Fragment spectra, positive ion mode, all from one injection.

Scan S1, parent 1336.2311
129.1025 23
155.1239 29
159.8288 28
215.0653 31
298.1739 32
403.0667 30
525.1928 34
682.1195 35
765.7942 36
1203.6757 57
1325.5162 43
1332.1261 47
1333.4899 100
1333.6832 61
Unassigned. It comes off at 9.1 min.

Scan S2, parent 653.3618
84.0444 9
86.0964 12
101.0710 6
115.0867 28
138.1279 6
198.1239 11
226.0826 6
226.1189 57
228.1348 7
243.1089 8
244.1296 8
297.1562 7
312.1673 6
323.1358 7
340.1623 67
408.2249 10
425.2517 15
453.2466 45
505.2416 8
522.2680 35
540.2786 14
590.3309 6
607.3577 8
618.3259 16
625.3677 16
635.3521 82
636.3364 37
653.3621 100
Ion C29H49N8O9+, likely [M+H]+ of C29H48N8O9; structure open. Class: Carboxylic acids and derivatives. Confidence 1.00. It comes off at 6.5 min.
Peak formulas, by exact mass: 84.0444: C4H6NO+ | 86.0964: C5H12N+ | 101.0710: C4H9N2O+ | 115.0867: C5H11N2O+ | 138.1279: C9H16N+ | 198.1239: C9H16N3O2+ | 226.1189: C10H16N3O3+ | 228.1348: C10H18N3O3+ | 312.1673: C13H22N5O4+ | 323.1358: C15H15N8O+ | 340.1623: C16H24N2O6+• | 425.2517: C21H35N3O6+• | 590.3309: C28H44N7O7+ (CH5NO2 lost) | 618.3259: C29H44N7O8+ (H2O + NH3 lost) | 625.3677: C28H49N8O8+ (CO lost) | 635.3521: C29H47N8O8+ (H2O lost) | 636.3364: C29H46N7O9+ (NH3 lost) | 653.3621: precursor

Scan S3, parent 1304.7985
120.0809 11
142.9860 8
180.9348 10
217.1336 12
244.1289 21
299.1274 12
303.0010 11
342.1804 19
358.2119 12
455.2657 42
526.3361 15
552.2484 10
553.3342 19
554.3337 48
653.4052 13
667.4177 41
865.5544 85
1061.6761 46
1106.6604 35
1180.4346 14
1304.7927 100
Unassigned. It comes off at 8.3 min.

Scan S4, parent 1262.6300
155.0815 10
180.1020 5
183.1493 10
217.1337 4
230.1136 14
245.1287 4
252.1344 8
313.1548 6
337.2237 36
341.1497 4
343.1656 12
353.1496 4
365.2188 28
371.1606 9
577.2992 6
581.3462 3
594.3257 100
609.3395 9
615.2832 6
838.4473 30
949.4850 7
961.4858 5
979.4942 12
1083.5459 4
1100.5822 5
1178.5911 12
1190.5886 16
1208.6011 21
Not annotated. It comes off at 6.8 min.

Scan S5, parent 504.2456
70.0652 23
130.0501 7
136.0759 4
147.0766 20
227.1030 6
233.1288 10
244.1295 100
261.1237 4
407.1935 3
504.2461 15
Ion C24H34N5O7+, likely [M+H]+ of C24H33N5O7; structure open. Class: Polypeptides. Confidence 1.00. It comes off at 4.9 min.
Peak formulas, by exact mass: 70.0652: C4H8N+ | 130.0501: C5H8NO3+ | 136.0759: C8H10NO+ | 147.0766: C5H11N2O3+ | 227.1030: C10H15N2O4+ | 233.1288: C13H17N2O2+ | 244.1295: C10H18N3O4+ | 261.1237: C14H17N2O3+ | 504.2461: precursor
Candidates for C24H33N5O7 [M+H]+, with the chance of each: NC(=O)CCC(NC(=O)C1CCCN1C(=O)C(Cc1ccc(O)cc1)NC(=O)C1CCCN1)C(=O)O (in silico): 23% | something else: 77%

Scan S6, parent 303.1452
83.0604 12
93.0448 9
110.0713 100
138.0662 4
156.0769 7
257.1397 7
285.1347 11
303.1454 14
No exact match. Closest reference: a known compound, O=C(Cc1ccccc1)NC(Cc1cnc[nH]1)C(=O)O ([M+H]+ 274.1186), shifted by +29.0265 (+CH3N). So [M+H]+ of C15H18N4O3. The scaffold is a hypothesis. It comes off at 3.2 min.
Peak formulas, by exact mass: 83.0604: C4H7N2+ | 93.0448: C5H5N2+ | 110.0713: C5H8N3+ | 156.0769: C6H10N3O2+ | 257.1397: C14H17N4O+ (CH2O2 lost) | 285.1347: C15H17N4O2+ (H2O lost) | 303.1454: precursor

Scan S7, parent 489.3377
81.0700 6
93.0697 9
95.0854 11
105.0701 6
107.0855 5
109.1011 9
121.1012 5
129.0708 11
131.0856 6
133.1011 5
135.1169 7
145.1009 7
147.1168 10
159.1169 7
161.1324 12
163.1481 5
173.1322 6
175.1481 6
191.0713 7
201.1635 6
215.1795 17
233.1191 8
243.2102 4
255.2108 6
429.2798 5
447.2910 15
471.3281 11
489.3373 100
Unknown. It comes off at 9.7 min.

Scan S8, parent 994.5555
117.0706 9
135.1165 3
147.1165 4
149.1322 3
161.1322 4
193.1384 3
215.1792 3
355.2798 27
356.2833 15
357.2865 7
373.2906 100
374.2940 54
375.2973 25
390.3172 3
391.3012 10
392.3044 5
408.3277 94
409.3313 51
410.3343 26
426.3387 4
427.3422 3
Unknown. It comes off at 9.5 min.

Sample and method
Organism: Bifidobacterium longum
Acquired on: Orbitrap Fusion Lumos
Preparation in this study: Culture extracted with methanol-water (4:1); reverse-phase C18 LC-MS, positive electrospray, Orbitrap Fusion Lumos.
Run details: method: C18 reverse phase, positive ESI, Orbitrap Fusion Lumos; material: culture; time: 8 hours; extract: methanol-water (4:1); treatment: GR-7 (bile salt hydrolase inhibitor) with cholic acid and deoxycholic acid
Data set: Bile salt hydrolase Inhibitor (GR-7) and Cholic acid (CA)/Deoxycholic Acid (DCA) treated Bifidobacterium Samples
Keywords: Bifidobacterium, Bile Acids, GR-7
